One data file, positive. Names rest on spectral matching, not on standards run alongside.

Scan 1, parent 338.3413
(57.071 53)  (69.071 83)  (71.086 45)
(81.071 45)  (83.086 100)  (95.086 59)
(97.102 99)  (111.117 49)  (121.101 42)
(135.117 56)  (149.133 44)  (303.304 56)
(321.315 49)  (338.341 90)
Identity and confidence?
Ion formula C22H44NO+; adduct and structure open. Likely class: Fatty Acyls. Confidence 1.00. tR 1038 s. Energy setting: 35.
Peak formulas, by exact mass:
57.071 = C4H9+
69.071 = C5H9+
71.086 = C5H11+
81.071 = C6H9+
83.086 = C6H11+
95.086 = C7H11+
97.102 = C7H13+
111.117 = C8H15+
121.101 = C9H13+
135.117 = C10H15+
149.133 = C11H17+ (loss of C11H27NO)
303.304 = C22H39+ (loss of H2O + NH3)
321.315 = C22H41O+ (loss of NH3)
338.341 = C22H44NO+ (precursor)

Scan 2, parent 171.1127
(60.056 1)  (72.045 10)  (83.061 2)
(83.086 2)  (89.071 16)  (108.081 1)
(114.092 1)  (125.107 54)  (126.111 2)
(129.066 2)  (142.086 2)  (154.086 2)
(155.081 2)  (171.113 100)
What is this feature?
Ion formula C8H15N2O2+; adduct and structure open. Confidence 0.99. tR 1037 s. Energy setting: 35.
Peak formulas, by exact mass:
72.045 = C3H6NO+ (loss of C5H9NO)
83.086 = C6H11+ (loss of C2H4N2O2)
89.071 = C3H9N2O+ (loss of C5H6O)
125.107 = C7H13N2+ (loss of CH2O2)
142.086 = C7H12NO2+ (loss of CH3N)
154.086 = C8H12NO2+ (loss of NH3)
171.113 = C8H15N2O2+ (precursor)

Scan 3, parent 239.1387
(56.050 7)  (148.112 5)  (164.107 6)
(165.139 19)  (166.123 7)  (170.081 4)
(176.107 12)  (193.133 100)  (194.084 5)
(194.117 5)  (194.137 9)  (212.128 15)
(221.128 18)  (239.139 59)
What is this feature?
Ion formula C12H19N2O3+; adduct and structure open. Likely class: Carboxylic acids and derivatives. Confidence 0.98. tR 1037 s. Energy setting: 35.
Peak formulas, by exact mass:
56.050 = C3H6N+ (loss of C9H13NO3)
148.112 = C10H14N+ (loss of C2H5NO3)
164.107 = C10H14NO+ (loss of C2H5NO2)
165.139 = C10H17N2+ (loss of C2H2O3)
166.123 = C10H16NO+ (loss of C2H3NO2)
176.107 = C11H14NO+ (loss of CH5NO2)
193.133 = C11H17N2O+ (loss of CH2O2)
194.117 = C11H16NO2+ (loss of CH3NO)
212.128 = C11H18NO3+ (loss of HCN)
221.128 = C12H17N2O2+ (loss of H2O)
239.139 = C12H19N2O3+ (precursor)

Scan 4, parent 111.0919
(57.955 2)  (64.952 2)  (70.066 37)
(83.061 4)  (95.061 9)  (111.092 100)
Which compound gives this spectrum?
Ion formula C6H11N2+; adduct and structure open. Confidence 0.99. tR 1032 s. Energy setting: 35.
Peak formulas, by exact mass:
70.066 = C4H8N+ (loss of C2H3N)
83.061 = C4H7N2+ (loss of C2H4)
95.061 = C5H7N2+ (loss of CH4)
111.092 = C6H11N2+ (precursor)

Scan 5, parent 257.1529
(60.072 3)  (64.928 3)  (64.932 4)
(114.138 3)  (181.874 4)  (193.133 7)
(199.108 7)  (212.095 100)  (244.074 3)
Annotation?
Unknown. tR 1040 s. Energy setting: 35.

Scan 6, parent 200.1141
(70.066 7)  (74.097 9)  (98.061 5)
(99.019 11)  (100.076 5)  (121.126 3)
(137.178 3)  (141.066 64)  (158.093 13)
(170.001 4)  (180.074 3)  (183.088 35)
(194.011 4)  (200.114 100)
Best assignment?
Ion C7H14N5O2+, likely [M+H]+ of C7H13N5O2; structure open. Confidence 0.95. tR 1039 s. Energy setting: 35.
Chance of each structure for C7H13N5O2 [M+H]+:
2-[3-(2,5-dioxoimidazolidin-4-yl)propyl]guanidine, NC(N)=NCCCC1NC(=O)NC1=O 0.34
2-[(1S)-1-(2,5-dioxoimidazolidin-4-yl)propyl]guanidine, CCC(N=C(N)N)C1NC(=O)NC1=O 0.08
something else 0.58
Peak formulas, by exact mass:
70.066 = C4H8N+ (loss of C3H6N4O2)
74.097 = C4H12N+ (loss of C3H2N4O2)
98.061 = C5H8NO+ (loss of C2H6N4O)
99.019 = C3H3N2O2+ (loss of C4H11N3)
100.076 = C5H10NO+ (loss of C2H4N4O)
141.066 = C6H9N2O2+ (loss of CH5N3)
158.093 = C6H12N3O2+ (loss of CH2N2)
183.088 = C7H11N4O2+ (loss of NH3)
200.114 = C7H14N5O2+ (precursor)

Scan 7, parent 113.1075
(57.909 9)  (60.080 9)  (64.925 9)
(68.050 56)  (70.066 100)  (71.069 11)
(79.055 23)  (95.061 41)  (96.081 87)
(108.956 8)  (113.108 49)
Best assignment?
Ion formula C6H13N2+; adduct and structure open. Confidence 1.00. tR 1040 s. Energy setting: 35.
Peak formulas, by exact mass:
60.080 = C3H10N+ (loss of C3H3N)
68.050 = C4H6N+ (loss of C2H7N)
70.066 = C4H8N+ (loss of C2H5N)
96.081 = C6H10N+ (loss of NH3)
113.108 = C6H13N2+ (precursor)

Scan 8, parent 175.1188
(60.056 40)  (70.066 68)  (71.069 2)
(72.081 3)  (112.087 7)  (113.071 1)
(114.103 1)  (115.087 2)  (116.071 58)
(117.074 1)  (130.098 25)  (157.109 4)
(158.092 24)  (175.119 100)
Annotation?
C6H14N4O2, seen as [M+H]+. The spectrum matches Arginine, C(CCC(N)C(=O)O)NC(=N)N (MSI level 2). Regioisomers cannot be ruled out by MS2. (Organic acids and derivatives / Carboxylic acids and derivatives). tR 1031 s. Energy setting: 35.
Peak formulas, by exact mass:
70.066 = C4H8N+ (loss of C2H7N3O2)
72.081 = C4H10N+ (loss of C2H5N3O2)
112.087 = C5H10N3+ (loss of CH5NO2)
113.071 = C5H9N2O+ (loss of CH6N2O)
114.103 = C5H12N3+ (loss of CH3NO2)
115.087 = C5H11N2O+ (loss of CH4N2O)
116.071 = C5H10NO2+ (*CCCC(N)C(=O)O)
130.098 = C5H12N3O+ (loss of CH3NO)
157.109 = C6H13N4O+ (loss of H2O)
158.092 = C6H12N3O2+ (loss of NH3)
175.119 = C6H15N4O2+ (precursor)

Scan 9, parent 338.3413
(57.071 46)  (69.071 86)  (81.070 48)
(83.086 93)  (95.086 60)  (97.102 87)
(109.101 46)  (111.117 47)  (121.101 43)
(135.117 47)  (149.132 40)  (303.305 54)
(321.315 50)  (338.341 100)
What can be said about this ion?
Ion formula C22H44NO+; adduct and structure open. Likely class: Fatty Acyls. Confidence 1.00. tR 1028 s. Energy setting: 35.
Peak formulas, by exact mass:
57.071 = C4H9+
69.071 = C5H9+
81.070 = C6H9+
83.086 = C6H11+
95.086 = C7H11+
97.102 = C7H13+
109.101 = C8H13+
111.117 = C8H15+
121.101 = C9H13+
135.117 = C10H15+
149.132 = C11H17+ (loss of C11H27NO)
303.305 = C22H39+ (loss of H2O + NH3)
321.315 = C22H41O+ (loss of NH3)
338.341 = C22H44NO+ (precursor)

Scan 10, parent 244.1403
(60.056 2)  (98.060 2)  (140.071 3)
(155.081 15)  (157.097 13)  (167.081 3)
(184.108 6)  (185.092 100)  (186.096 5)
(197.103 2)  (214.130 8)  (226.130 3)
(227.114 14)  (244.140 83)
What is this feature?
Ion C9H18N5O3+, likely [M+H]+ of C9H17N5O3; structure open. Likely class: Carboxylic acids and derivatives. Confidence 1.00. tR 1028 s. Energy setting: 35.
Chance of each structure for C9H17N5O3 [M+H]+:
N=C(N)NCCCC1NC(=O)C(CO)NC1=O (in silico) 0.11
something else 0.89
Peak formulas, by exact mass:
155.081 = C7H11N2O2+ (loss of C2H7N3O)
157.097 = C7H13N2O2+ (loss of C2H5N3O)
184.108 = C8H14N3O2+ (loss of CH4N2O)
185.092 = C8H13N2O3+ (loss of CH5N3)
214.130 = C8H16N5O2+ (loss of CH2O)
227.114 = C9H15N4O3+ (loss of NH3)
244.140 = C9H18N5O3+ (precursor)

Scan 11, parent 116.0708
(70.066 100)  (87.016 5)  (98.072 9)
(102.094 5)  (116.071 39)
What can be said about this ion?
Ion formula C5H10NO2+; adduct and structure open. Likely class: Carboxylic acids and derivatives. May be an in-source fragment. Confidence 0.97. tR 1034 s. Energy setting: 35.
Peak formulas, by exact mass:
70.066 = C4H8N+ (loss of CH2O2)
116.071 = C5H10NO2+ (precursor)

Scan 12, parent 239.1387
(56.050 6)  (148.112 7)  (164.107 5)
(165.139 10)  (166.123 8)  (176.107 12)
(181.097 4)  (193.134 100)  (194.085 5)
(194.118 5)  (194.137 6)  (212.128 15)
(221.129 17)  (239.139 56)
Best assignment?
Ion formula C12H19N2O3+; adduct and structure open. Likely class: Carboxylic acids and derivatives. Confidence 0.98. tR 1027 s. Energy setting: 35.
Peak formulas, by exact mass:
56.050 = C3H6N+ (loss of C9H13NO3)
148.112 = C10H14N+ (loss of C2H5NO3)
164.107 = C10H14NO+ (loss of C2H5NO2)
165.139 = C10H17N2+ (loss of C2H2O3)
166.123 = C10H16NO+ (loss of C2H3NO2)
176.107 = C11H14NO+ (loss of CH5NO2)
181.097 = C9H13N2O2+ (loss of C3H6O)
193.134 = C11H17N2O+ (loss of CH2O2)
194.118 = C11H16NO2+ (loss of CH3NO)
212.128 = C11H18NO3+ (loss of HCN)
221.129 = C12H17N2O2+ (loss of H2O)
239.139 = C12H19N2O3+ (precursor)

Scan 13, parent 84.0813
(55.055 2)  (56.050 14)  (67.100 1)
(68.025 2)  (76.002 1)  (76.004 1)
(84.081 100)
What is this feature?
Ion formula C5H10N+; adduct and structure open. Confidence 0.91. tR 1041 s. Energy setting: 35.
Chance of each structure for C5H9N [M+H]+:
Pentanenitrile, CCCCC#N 0.13
2-Methylbutyronitrile, CCC(C)C#N 0.06
1,2,3,6-Tetrahydropyridine, C1=CCNCC1 0.05
2-methyl-1-azabicyclo[1.1.1]pentane, CC1C2CN1C2 0.05
something else 0.71
Peak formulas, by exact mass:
55.055 = C4H7+ (loss of CH3N)
56.050 = C3H6N+ (loss of C2H4)
84.081 = C5H10N+ (precursor)

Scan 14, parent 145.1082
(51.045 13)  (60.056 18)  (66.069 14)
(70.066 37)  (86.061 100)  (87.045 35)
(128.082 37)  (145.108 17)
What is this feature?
Ion C5H13N4O+, likely [M+H]+ of C5H12N4O; structure open. Confidence 0.94. tR 1036 s. Energy setting: 35.
Chance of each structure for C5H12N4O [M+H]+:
4-guanidinobutanamide, NC(=O)CCCN=C(N)N 0.39
something else 0.61
Peak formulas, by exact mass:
70.066 = C4H8N+ (loss of CH5N3O)
86.061 = C4H8NO+ (loss of CH5N3)
128.082 = C5H10N3O+ (loss of NH3)
145.108 = C5H13N4O+ (precursor)

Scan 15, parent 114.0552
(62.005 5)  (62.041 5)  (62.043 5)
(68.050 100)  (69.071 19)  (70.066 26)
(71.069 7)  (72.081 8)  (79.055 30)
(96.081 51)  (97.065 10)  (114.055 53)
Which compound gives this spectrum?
Ion C5H8NO2+, likely [M+H]+ of C5H7NO2; structure open. Likely class: Carboxylic acids and derivatives. Confidence 0.96. tR 1028 s. Energy setting: 35.
Chance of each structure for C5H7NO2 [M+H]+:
3,4-Dihydro-2H-pyrrole-5-carboxylic acid, O=C(O)C1=NCCC1 0.25
something else 0.75
Peak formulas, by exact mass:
68.050 = C4H6N+ (loss of CH2O2)
70.066 = C4H8N+ (loss of CO2)
114.055 = C5H8NO2+ (precursor)

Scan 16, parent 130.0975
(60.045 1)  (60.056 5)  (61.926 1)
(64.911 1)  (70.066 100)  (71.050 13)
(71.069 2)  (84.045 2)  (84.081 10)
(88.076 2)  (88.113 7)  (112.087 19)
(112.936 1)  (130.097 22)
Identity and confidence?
Ion formula C5H12N3O+; adduct and structure open. May be an in-source fragment. Confidence 1.00. tR 1031 s. Energy setting: 35.
Peak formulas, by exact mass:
70.066 = C4H8N+ (loss of CH4N2O)
71.050 = C4H7O+ (loss of CH5N3)
112.087 = C5H10N3+ (loss of H2O)
130.097 = C5H12N3O+ (precursor)

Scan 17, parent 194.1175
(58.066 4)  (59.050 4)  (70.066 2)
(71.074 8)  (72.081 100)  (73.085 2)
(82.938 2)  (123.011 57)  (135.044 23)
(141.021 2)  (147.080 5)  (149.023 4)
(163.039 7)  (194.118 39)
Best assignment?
Ion formula C11H16NO2+; adduct and structure open. Confidence 1.00. tR 1029 s. Energy setting: 35.
Peak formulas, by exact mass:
72.081 = C4H10N+ (loss of C7H6O2)
135.044 = C8H7O2+ (loss of C3H9N)
147.080 = C10H11O+ (loss of CH5NO)
194.118 = C11H16NO2+ (precursor)

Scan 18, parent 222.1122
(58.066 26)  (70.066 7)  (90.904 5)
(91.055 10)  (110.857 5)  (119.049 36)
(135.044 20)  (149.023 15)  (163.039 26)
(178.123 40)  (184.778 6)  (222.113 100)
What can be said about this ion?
Ion formula C12H16NO3+; adduct and structure open. Confidence 1.00. tR 1033 s. Energy setting: 35.
Chance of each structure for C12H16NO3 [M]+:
C[N+](C)(C)CC(=O)c1ccc(C(=O)O)cc1 (in silico) 0.09
C[N+](C)(C)C(C(=O)O)C(=O)c1ccccc1 (in silico) 0.07
something else 0.84
Peak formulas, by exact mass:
58.066 = C3H8N+ (loss of C9H8O3)
70.066 = C4H8N+ (loss of C8H8O3)
91.055 = C7H7+ (loss of C5H9NO3)
119.049 = C8H7O+ (loss of C4H9NO2)
135.044 = C8H7O2+ (loss of C4H9NO)
149.023 = C8H5O3+ (loss of C4H11N)
163.039 = C9H7O3+ (loss of C3H9N)
178.123 = C11H16NO+ (loss of CO2)
222.113 = C12H16NO3+ (precursor)

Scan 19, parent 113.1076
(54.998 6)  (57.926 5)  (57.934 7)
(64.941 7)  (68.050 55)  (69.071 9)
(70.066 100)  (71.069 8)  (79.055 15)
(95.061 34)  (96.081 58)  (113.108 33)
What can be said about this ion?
Ion formula C6H13N2+; adduct and structure open. Confidence 1.00. tR 1030 s. Energy setting: 35.
Peak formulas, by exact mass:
68.050 = C4H6N+ (loss of C2H7N)
69.071 = C5H9+ (loss of CH4N2)
70.066 = C4H8N+ (loss of C2H5N)
96.081 = C6H10N+ (loss of NH3)
113.108 = C6H13N2+ (precursor)

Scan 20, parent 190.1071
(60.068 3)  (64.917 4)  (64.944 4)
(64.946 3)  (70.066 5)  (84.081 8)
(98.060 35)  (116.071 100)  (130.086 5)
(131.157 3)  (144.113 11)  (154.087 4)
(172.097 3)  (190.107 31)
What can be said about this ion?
Ion formula C8H16NO4+; adduct and structure open. Likely class: Carboxylic acids and derivatives. Confidence 1.00. tR 1036 s. Energy setting: 35.
Peak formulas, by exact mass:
70.066 = C4H8N+ (loss of C4H8O4)
84.081 = C5H10N+ (loss of C3H6O4)
98.060 = C5H8NO+ (loss of C3H8O3)
116.071 = C5H10NO2+ (loss of C3H6O2)
130.086 = C6H12NO2+ (loss of C2H4O2)
190.107 = C8H16NO4+ (precursor)

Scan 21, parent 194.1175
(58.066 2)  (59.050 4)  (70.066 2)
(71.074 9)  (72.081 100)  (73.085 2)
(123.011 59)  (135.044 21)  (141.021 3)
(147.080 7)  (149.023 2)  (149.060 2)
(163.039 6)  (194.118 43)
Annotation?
Ion formula C11H16NO2+; adduct and structure open. Confidence 1.00. tR 1039 s. Energy setting: 35.
Peak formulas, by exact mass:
72.081 = C4H10N+ (loss of C7H6O2)
135.044 = C8H7O2+ (loss of C3H9N)
147.080 = C10H11O+ (loss of CH5NO)
194.118 = C11H16NO2+ (precursor)

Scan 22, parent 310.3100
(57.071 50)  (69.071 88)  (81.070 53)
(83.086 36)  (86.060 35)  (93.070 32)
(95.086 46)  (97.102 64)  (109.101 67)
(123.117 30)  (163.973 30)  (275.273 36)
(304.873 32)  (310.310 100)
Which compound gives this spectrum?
Ion formula C20H40NO+; adduct and structure open. Confidence 0.99. tR 1037 s. Energy setting: 35.
Peak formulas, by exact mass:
57.071 = C4H9+
69.071 = C5H9+
81.070 = C6H9+
83.086 = C6H11+
86.060 = C4H8NO+
93.070 = C7H9+
95.086 = C7H11+
97.102 = C7H13+
109.101 = C8H13+
123.117 = C9H15+ (loss of C11H25NO)
275.273 = C20H35+ (loss of H2O + NH3)
310.310 = C20H40NO+ (precursor)

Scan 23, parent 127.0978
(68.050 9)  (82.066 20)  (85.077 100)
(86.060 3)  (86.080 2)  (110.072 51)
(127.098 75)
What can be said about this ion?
Ion C5H11N4+, likely [M+H]+ of C5H10N4; structure open. Likely class: Organonitrogen compounds. Confidence 0.86. tR 1033 s. Energy setting: 35.
Chance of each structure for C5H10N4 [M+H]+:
2-(3-cyanopropyl)guanidine, N#CCCCN=C(N)N 0.49
5,6-dihydro-1H-pyridazine-2-carboximidamide, N=C(N)N1C=CCCN1 0.04
something else 0.47
Peak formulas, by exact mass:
68.050 = C4H6N+ (loss of CH5N3)
85.077 = C4H9N2+ (loss of CH2N2)
110.072 = C5H8N3+ (loss of NH3)
127.098 = C5H11N4+ (precursor)

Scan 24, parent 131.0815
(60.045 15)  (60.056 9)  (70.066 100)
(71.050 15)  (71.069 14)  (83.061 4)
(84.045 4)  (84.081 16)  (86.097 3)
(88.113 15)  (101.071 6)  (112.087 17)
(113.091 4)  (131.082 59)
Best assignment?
Ion formula C5H11N2O2+; adduct and structure open. Confidence 0.94. tR 1035 s. Energy setting: 35.
Peak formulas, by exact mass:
60.045 = C2H6NO+ (loss of C3H5NO)
70.066 = C4H8N+ (loss of CH3NO2)
71.050 = C4H7O+ (loss of CH4N2O)
84.045 = C4H6NO+ (loss of CH5NO)
101.071 = C4H9N2O+ (loss of CH2O)
131.082 = C5H11N2O2+ (precursor)

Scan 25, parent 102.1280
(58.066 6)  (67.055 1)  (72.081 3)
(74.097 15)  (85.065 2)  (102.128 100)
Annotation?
Ion C6H16N+, likely [M+H]+ of C6H15N; structure open. Likely class: Organonitrogen compounds. Confidence 0.91. tR 1032 s. Energy setting: 35.
Chance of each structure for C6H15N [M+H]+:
Triethylamine, CCN(CC)CC 0.45
something else 0.55
Peak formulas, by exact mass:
58.066 = C3H8N+ (loss of C3H8)
72.081 = C4H10N+ (loss of C2H6)
74.097 = C4H12N+ (loss of C2H4)
102.128 = C6H16N+ (precursor)

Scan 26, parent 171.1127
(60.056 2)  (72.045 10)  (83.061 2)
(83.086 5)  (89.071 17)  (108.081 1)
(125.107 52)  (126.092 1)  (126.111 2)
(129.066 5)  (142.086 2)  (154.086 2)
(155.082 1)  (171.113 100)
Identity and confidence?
Ion formula C8H15N2O2+; adduct and structure open. Confidence 0.99. tR 1027 s. Energy setting: 35.
Peak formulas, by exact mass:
72.045 = C3H6NO+ (loss of C5H9NO)
83.061 = C4H7N2+ (loss of C4H8O2)
83.086 = C6H11+ (loss of C2H4N2O2)
89.071 = C3H9N2O+ (loss of C5H6O)
125.107 = C7H13N2+ (loss of CH2O2)
129.066 = C5H9N2O2+ (loss of C3H6)
171.113 = C8H15N2O2+ (precursor)

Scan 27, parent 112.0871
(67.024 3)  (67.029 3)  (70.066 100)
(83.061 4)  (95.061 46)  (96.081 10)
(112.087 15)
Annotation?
Ion C5H10N3+, likely [M+H]+ of C5H9N3; structure open. Confidence 0.95. tR 1033 s. Energy setting: 35.
Chance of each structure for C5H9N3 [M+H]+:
Histamine, NCCc1c[nH]cn1 0.41
something else 0.59
Peak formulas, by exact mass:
70.066 = C4H8N+ (loss of CH2N2)
83.061 = C4H7N2+ (loss of CH3N)
95.061 = C5H7N2+ (loss of NH3)
112.087 = C5H10N3+ (precursor)

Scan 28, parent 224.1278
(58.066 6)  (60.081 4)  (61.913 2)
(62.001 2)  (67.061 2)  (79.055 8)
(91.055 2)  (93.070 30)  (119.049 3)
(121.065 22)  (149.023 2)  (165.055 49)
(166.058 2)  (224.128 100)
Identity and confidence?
Ion formula C12H18NO3+; adduct and structure open. Confidence 1.00. tR 1033 s. Energy setting: 35.
Peak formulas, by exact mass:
58.066 = C3H8N+ (loss of C9H10O3)
60.081 = C3H10N+ (loss of C9H8O3)
79.055 = C6H7+ (loss of C6H11NO3)
91.055 = C7H7+ (loss of C5H11NO3)
93.070 = C7H9+ (loss of C5H9NO3)
119.049 = C8H7O+ (loss of C4H11NO2)
121.065 = C8H9O+ (loss of C4H9NO2)
165.055 = C9H9O3+ (loss of C3H9N)
224.128 = C12H18NO3+ (precursor)

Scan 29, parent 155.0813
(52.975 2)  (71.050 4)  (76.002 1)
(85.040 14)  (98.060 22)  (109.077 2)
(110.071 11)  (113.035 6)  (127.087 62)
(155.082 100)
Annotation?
Ion formula C7H11N2O2+; adduct and structure open. Confidence 1.00. tR 1038 s. Energy setting: 35.
Peak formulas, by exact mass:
71.050 = C4H7O+ (loss of C3H4N2O)
85.040 = C3H5N2O+ (loss of C4H6O)
98.060 = C5H8NO+ (loss of C2H3NO)
113.035 = C4H5N2O2+ (loss of C3H6)
127.087 = C6H11N2O+ (loss of CO)
155.082 = C7H11N2O2+ (precursor)

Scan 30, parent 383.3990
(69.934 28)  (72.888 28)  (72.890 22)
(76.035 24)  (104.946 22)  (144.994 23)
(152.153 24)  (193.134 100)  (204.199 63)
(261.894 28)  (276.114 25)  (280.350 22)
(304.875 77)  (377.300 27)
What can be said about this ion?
Unassigned. tR 1032 s. Energy setting: 35.

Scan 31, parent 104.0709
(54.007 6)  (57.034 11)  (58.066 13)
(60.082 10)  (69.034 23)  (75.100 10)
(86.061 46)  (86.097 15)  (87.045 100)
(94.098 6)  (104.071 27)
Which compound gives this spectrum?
Ion C4H10NO2+, likely [M+H]+ of C4H9NO2; structure open. Confidence 0.92. tR 1035 s. Energy setting: 35.
Chance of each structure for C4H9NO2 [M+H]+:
gamma-Aminobutyric acid, NCCCC(=O)O 0.18
something else 0.82
Peak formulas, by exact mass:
57.034 = C3H5O+ (loss of CH5NO)
58.066 = C3H8N+ (loss of CH2O2)
60.082 = C3H10N+ (loss of CO2)
69.034 = C4H5O+ (loss of H2O + NH3)
86.061 = C4H8NO+ (loss of H2O)
87.045 = C4H7O2+ (loss of NH3)
104.071 = C4H10NO2+ (precursor)

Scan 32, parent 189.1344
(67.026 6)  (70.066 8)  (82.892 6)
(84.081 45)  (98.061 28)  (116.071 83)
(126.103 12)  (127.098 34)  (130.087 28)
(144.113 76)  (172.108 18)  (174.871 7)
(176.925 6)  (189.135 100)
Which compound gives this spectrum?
Ion formula C7H17N4O2+; adduct and structure open. Likely class: Carboxylic acids and derivatives. Confidence 1.00. tR 1027 s. Energy setting: 35.
Peak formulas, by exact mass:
70.066 = C4H8N+ (loss of C3H9N3O2)
84.081 = C5H10N+ (loss of C2H7N3O2)
98.061 = C5H8NO+ (loss of C2H9N3O)
116.071 = C5H10NO2+ (loss of C2H7N3)
126.103 = C6H12N3+ (loss of CH5NO2)
127.098 = C5H11N4+ (loss of C2H6O2)
130.087 = C6H12NO2+ (loss of CH5N3)
144.113 = C6H14N3O+ (loss of CH3NO)
172.108 = C7H14N3O2+ (loss of NH3)
189.135 = C7H17N4O2+ (precursor)

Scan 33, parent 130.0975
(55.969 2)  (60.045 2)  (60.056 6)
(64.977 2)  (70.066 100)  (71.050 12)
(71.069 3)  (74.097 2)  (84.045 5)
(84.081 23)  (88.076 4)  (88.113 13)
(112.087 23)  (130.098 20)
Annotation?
Ion formula C5H12N3O+; adduct and structure open. May be an in-source fragment. Confidence 1.00. tR 1041 s. Energy setting: 35.
Peak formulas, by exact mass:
70.066 = C4H8N+ (loss of CH4N2O)
71.050 = C4H7O+ (loss of CH5N3)
84.045 = C4H6NO+ (loss of CH6N2)
112.087 = C5H10N3+ (loss of H2O)
130.098 = C5H12N3O+ (precursor)

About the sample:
Organism or sample type: Bacteroides fragilis
Acquired on: Thermo Q-Exactive HF
Material: microbial cells
Time: 24 h
Method: HILIC-HRMS
Treatment: 13C-labelled inulin tracer
Strain: ATCC 25285
Run details: sample source: Bacteroides fragilis cells
Dataset: Investigation of polyamine biosynthesis and metabolism in gut microbiome by stale isotope resolved metabolomics
Repository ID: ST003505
